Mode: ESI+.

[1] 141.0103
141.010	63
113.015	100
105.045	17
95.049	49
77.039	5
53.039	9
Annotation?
C7H6ClO+; most likely C7H5ClO as [M+H]+. No structure assigned. Eluted at 11.5 min.
Peak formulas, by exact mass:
141.010 C7H6ClO+ (precursor)
113.015 C6H6Cl+ (CO lost)
77.039 C6H5+ (CHClO lost)
53.039 C4H5+ (C3HClO lost)
Structure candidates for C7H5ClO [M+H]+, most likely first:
4-Chlorobenzaldehyde, O=Cc1ccc(Cl)cc1, p=0.24
2-Chlorobenzaldehyde, O=Cc1ccccc1Cl, p=0.13
3-chlorobenzaldehyde, O=Cc1cccc(Cl)c1, p=0.10
not listed, p=0.53

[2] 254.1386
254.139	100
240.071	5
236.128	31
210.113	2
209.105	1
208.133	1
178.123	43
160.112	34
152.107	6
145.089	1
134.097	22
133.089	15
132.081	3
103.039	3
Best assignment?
C13H20NO4+; most likely C13H19NO4 as [M+H]+. No structure assigned. Eluted at 11.3 min.
Peak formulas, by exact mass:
254.139 C13H20NO4+ (precursor)
236.128 C13H18NO3+ (H2O lost)
210.113 C11H16NO3+ (C2H4O lost)
178.123 C11H16NO+ (C2H4O3 lost)
160.112 C11H14N+ (C2H6O4 lost)
152.107 C9H14NO+
134.097 C9H12N+
133.089 C9H11N+•
132.081 C9H10N+
103.039 C4H7O3+
Structure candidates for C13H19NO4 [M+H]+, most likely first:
Cc1cccc(N(CCO)CCOCC(=O)O)c1 (in silico), p=0.12
not listed, p=0.88

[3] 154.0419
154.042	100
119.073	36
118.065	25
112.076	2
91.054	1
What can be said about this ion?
The ion is C8H9ClN+. Eluted at 11.6 min.
Peak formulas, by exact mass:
154.042 C8H9ClN+ (precursor)
119.073 C8H9N+•
118.065 C8H8N+ (HCl lost)
91.054 C7H7+ (CH2ClN lost)
Structure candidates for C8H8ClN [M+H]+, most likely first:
5-chloro-2,3-dihydro-1H-indole, Clc1ccc2c(c1)CCN2, p=0.12
4-chloro-2,3-dihydro-1H-indole, Clc1cccc2c1CCN2, p=0.08
7-chloro-2,3-dihydro-1H-indole, Clc1cccc2c1NCC2, p=0.07
6-chloro-2,3-dihydro-1H-indole, Clc1ccc2c(c1)NCC2, p=0.03
not listed, p=0.70

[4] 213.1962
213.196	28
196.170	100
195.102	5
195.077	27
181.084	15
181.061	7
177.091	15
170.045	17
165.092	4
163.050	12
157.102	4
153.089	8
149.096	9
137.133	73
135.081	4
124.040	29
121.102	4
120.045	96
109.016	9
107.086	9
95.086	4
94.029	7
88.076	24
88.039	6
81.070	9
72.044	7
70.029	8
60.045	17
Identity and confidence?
The ion is C12H25N2O+. Eluted at 11.4 min.
Peak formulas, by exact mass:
213.196 C12H25N2O+ (precursor)
196.170 C12H22NO+ (NH3 lost)
137.133 C10H17+ (C2H8N2O lost)
107.086 C8H11+
95.086 C7H11+
88.076 C4H10NO+
81.070 C6H9+
72.044 C3H6NO+
70.029 C3H4NO+
60.045 C2H6NO+

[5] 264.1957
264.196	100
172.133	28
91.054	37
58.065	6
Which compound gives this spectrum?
C16H26NO2+; most likely C16H26NO2 as [M]+. No structure assigned. Eluted at 11.5 min.
Peak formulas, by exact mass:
264.196 C16H26NO2+ (precursor)
172.133 C9H18NO2+ (C7H8 lost)
91.054 C7H7+
58.065 C3H8N+
Structure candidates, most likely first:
COC(=O)CCCCC[N+](C)(C)Cc1ccccc1 as [M]+ (in silico), p=0.21
methyl 6-[benzyl(ethyl)amino]hexanoate, CCN(CCCCCC(=O)OC)Cc1ccccc1 as [M+H]+, p=0.09
not listed, p=0.70

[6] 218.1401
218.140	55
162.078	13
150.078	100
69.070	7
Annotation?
C11H16N5+; most likely C11H15N5 as [M+H]+. No structure assigned. Eluted at 11.8 min.
Peak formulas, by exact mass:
218.140 C11H16N5+ (precursor)
162.078 C7H8N5+ (C4H8 lost)
150.078 C6H8N5+ (C5H8 lost)
69.070 C5H9+
Structure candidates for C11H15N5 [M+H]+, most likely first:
9-methyl-N-(3-methylbut-2-enyl)purin-6-amine, CC(C)=CCNc1ncnc2c1ncn2C, p=0.38
CC(C)=CCNc1ncnc2c1cnn2C, p=0.17
N-methyl-N-(3-methylbut-2-enyl)-7H-purin-6-amine, CC(C)=CCN(C)c1ncnc2nc[nH]c12, p=0.04
7-methyl-N-(3-methylbut-2-enyl)purin-6-amine, CC(C)=CCNc1ncnc2ncn(C)c12, p=0.03
not listed, p=0.38

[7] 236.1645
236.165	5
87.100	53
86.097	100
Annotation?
C14H22NO2+; most likely C14H21NO2 as [M+H]+. No structure assigned. Eluted at 11.3 min.
Peak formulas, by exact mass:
236.165 C14H22NO2+ (precursor)
86.097 C5H12N+
Structure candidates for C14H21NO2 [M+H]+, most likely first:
3-(diethylamino)-1-(4-methoxyphenyl)propan-1-one, CCN(CC)CCC(=O)c1ccc(OC)cc1, p=0.17
not listed, p=0.83

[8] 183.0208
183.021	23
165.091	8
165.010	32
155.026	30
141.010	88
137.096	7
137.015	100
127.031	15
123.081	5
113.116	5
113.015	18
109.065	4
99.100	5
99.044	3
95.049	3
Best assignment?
C9H8ClO2+; most likely C9H7ClO2 as [M+H]+. No structure assigned. Eluted at 11.5 min.
Peak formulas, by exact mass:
183.021 C9H8ClO2+ (precursor)
165.010 C9H6ClO+ (H2O lost)
155.026 C8H8ClO+ (CO lost)
141.010 C7H6ClO+ (C2H2O lost)
137.015 C8H6Cl+ (CH2O2 lost)
127.031 C7H8Cl+ (C2O2 lost)
113.015 C6H6Cl+ (C3H2O2 lost)

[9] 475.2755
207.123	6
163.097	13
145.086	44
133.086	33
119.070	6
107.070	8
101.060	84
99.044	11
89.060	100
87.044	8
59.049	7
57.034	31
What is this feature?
The ion is C20H43O12+. Eluted at 11.3 min.
Peak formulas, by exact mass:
207.123 C9H19O5+
163.097 C7H15O4+
145.086 C7H13O3+
133.086 C6H13O3+
119.070 C5H11O3+
107.070 C4H11O3+
101.060 C5H9O2+
99.044 C5H7O2+
89.060 C4H9O2+
87.044 C4H7O2+
59.049 C3H7O+
57.034 C3H5O+

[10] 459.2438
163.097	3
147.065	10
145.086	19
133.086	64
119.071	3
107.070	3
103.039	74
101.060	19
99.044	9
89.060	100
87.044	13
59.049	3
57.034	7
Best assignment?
The ion is C19H39O12+. Another ion of the same compound would help confirm this. Eluted at 11.7 min.
Peak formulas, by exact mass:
147.065 C6H11O4+
145.086 C7H13O3+
133.086 C6H13O3+
103.039 C4H7O3+
101.060 C5H9O2+
99.044 C5H7O2+
89.060 C4H9O2+
87.044 C4H7O2+
57.034 C3H5O+

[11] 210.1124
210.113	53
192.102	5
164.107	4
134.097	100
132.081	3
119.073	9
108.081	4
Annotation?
C11H16NO3+; most likely C11H15NO3 as [M+H]+. No structure assigned. Eluted at 11.4 min.
Peak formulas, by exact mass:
210.113 C11H16NO3+ (precursor)
192.102 C11H14NO2+ (H2O lost)
134.097 C9H12N+ (C2H4O3 lost)
Structure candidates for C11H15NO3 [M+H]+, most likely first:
CCc1ccc(CCOC(=O)CO)nc1 (in silico), p=0.11
not listed, p=0.89

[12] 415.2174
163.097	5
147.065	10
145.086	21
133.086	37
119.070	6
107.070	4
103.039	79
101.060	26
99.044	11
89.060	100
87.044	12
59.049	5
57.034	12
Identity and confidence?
C17H35O11+; most likely C17H34O11 as [M+H]+. No structure assigned. Class: Glycerolipids. Eluted at 11.3 min.
Peak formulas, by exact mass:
163.097 C7H15O4+
147.065 C6H11O4+
145.086 C7H13O3+
133.086 C6H13O3+
119.070 C5H11O3+
107.070 C4H11O3+
103.039 C4H7O3+
101.060 C5H9O2+
99.044 C5H7O2+
89.060 C4H9O2+
87.044 C4H7O2+
59.049 C3H7O+
57.034 C3H5O+

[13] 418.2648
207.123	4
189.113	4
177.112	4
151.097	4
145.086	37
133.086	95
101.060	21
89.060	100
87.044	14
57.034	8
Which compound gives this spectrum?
C17H40NO10+; most likely C17H36O10 as [M+NH4]+. No structure assigned. Eluted at 11.4 min.
Peak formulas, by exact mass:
151.097 C6H15O4+
145.086 C7H13O3+
133.086 C6H13O3+
101.060 C5H9O2+
89.060 C4H9O2+
87.044 C4H7O2+
57.034 C3H5O+
Structure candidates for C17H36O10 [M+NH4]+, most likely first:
OCCOCCOCCOCCOCC(O)COCCOCCOCCO (in silico), p=0.14
not listed, p=0.86

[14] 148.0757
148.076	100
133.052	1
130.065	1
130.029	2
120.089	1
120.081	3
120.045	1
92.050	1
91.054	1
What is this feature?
C9H10NO+; most likely C9H9NO as [M+H]+. No structure assigned. Eluted at 11.5 min.
Peak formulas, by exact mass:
148.076 C9H10NO+ (precursor)
133.052 C8H7NO+•
130.065 C9H8N+ (H2O lost)
120.081 C8H10N+ (CO lost)
120.045 C7H6NO+ (C2H4 lost)
92.050 C6H6N+ (C3H4O lost)
91.054 C7H7+ (C2H3NO lost)

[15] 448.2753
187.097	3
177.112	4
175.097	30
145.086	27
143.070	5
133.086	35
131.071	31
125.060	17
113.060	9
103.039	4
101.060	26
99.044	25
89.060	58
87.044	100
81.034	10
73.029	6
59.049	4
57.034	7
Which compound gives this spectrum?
C18H42NO11+; most likely C18H38O11 as [M+NH4]+. No structure assigned. Eluted at 11.4 min.
Peak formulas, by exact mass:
175.097 C8H15O4+
145.086 C7H13O3+
143.070 C7H11O3+
133.086 C6H13O3+
131.071 C6H11O3+
125.060 C7H9O2+
113.060 C6H9O2+
101.060 C5H9O2+
99.044 C5H7O2+
89.060 C4H9O2+
87.044 C4H7O2+
81.034 C5H5O+
73.029 C3H5O2+
59.049 C3H7O+
57.034 C3H5O+

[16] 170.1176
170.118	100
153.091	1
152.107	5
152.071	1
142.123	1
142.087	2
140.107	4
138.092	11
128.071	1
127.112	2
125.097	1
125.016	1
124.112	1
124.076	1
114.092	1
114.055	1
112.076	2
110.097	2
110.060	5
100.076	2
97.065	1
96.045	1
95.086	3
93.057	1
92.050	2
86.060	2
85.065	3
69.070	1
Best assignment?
The ion is C9H16NO2+. Another ion of the same compound would help confirm this. Eluted at 11.7 min.
Peak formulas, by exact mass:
170.118 C9H16NO2+ (precursor)
153.091 C9H13O2+ (NH3 lost)
152.107 C9H14NO+ (H2O lost)
142.123 C8H16NO+ (CO lost)
142.087 C7H12NO2+ (C2H4 lost)
140.107 C8H14NO+ (CH2O lost)
138.092 C8H12NO+ (CH4O lost)
128.071 C6H10NO2+ (C3H6 lost)
127.112 C8H15O+ (HNCO lost)
125.097 C8H13O+ (CH3NO lost)
124.112 C8H14N+ (CH2O2 lost)
124.076 C7H10NO+ (C2H6O lost)
114.092 C6H12NO+ (C3H4O lost)
114.055 C5H8NO2+ (C4H8 lost)
112.076 C6H10NO+ (C3H6O lost)
110.097 C7H12N+ (C2H4O2 lost)
110.060 C6H8NO+ (C3H8O lost)
100.076 C5H10NO+ (C4H6O lost)
97.065 C6H9O+ (C3H7NO lost)
96.045 C5H6NO+ (C4H10O lost)
95.086 C7H11+ (C2H5NO2 lost)
92.050 C6H6N+ (C3H10O2 lost)
86.060 C4H8NO+ (C5H8O lost)
85.065 C5H9O+ (C4H7NO lost)
69.070 C5H9+

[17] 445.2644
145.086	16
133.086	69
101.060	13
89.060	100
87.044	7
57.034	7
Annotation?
C19H41O11+; most likely C19H40O11 as [M+H]+. No structure assigned. Eluted at 11.6 min.
Peak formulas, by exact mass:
145.086 C7H13O3+
133.086 C6H13O3+
101.060 C5H9O2+
89.060 C4H9O2+
87.044 C4H7O2+
57.034 C3H5O+

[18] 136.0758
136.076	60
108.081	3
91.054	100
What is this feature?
The ion is C8H10NO+. Eluted at 11.3 min.
Peak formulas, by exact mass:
136.076 C8H10NO+ (precursor)
91.054 C7H7+ (CH3NO lost)

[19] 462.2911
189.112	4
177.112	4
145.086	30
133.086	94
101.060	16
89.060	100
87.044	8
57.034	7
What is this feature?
C19H44NO11+; most likely C19H40O11 as [M+NH4]+. No structure assigned. Eluted at 11.6 min.
Peak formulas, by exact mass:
177.112 C8H17O4+
145.086 C7H13O3+
133.086 C6H13O3+
101.060 C5H9O2+
89.060 C4H9O2+
87.044 C4H7O2+
57.034 C3H5O+
Structure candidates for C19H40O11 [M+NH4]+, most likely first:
OCCOCCOCCOCCOCC(O)COCCOCCOCCOCCO (in silico), p=0.06
OCCOCCOCCOCCOCCOCC(O)COCCOCCOCCO (in silico), p=0.05
not listed, p=0.89

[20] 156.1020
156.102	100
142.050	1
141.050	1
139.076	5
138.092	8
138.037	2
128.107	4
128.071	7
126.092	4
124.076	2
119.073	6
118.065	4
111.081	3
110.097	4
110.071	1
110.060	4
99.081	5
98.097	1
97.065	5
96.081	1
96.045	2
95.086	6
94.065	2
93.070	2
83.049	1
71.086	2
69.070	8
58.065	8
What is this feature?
The ion is C8H14NO2+. Eluted at 11.8 min.
Peak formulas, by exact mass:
156.102 C8H14NO2+ (precursor)
139.076 C8H11O2+ (NH3 lost)
138.092 C8H12NO+ (H2O lost)
128.107 C7H14NO+ (CO lost)
128.071 C6H10NO2+ (C2H4 lost)
126.092 C7H12NO+ (CH2O lost)
124.076 C7H10NO+ (CH4O lost)
119.073 C8H9N+•
111.081 C7H11O+ (CH3NO lost)
110.097 C7H12N+ (CH2O2 lost)
110.060 C6H8NO+ (C2H6O lost)
99.081 C6H11O+ (C2H3NO lost)
98.097 C6H12N+ (C2H2O2 lost)
97.065 C6H9O+ (C2H5NO lost)
96.081 C6H10N+ (C2H4O2 lost)
96.045 C5H6NO+ (C3H8O lost)
95.086 C7H11+ (CH3NO2 lost)
94.065 C6H8N+ (C2H6O2 lost)
93.070 C7H9+ (CH5NO2 lost)
83.049 C5H7O+ (C3H7NO lost)
71.086 C5H11+ (C3H3NO2 lost)
69.070 C5H9+ (C3H5NO2 lost)
58.065 C3H8N+ (C5H6O2 lost)

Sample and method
Mass spectrometer: Q Exactive HF
Preparation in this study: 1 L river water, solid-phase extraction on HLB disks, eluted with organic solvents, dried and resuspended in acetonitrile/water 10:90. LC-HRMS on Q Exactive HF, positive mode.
Setting: river, Luxembourg monitoring
Extract: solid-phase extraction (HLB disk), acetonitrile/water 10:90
Material: river surface water
Method: LC-HRMS Q Exactive HF, positive mode
Data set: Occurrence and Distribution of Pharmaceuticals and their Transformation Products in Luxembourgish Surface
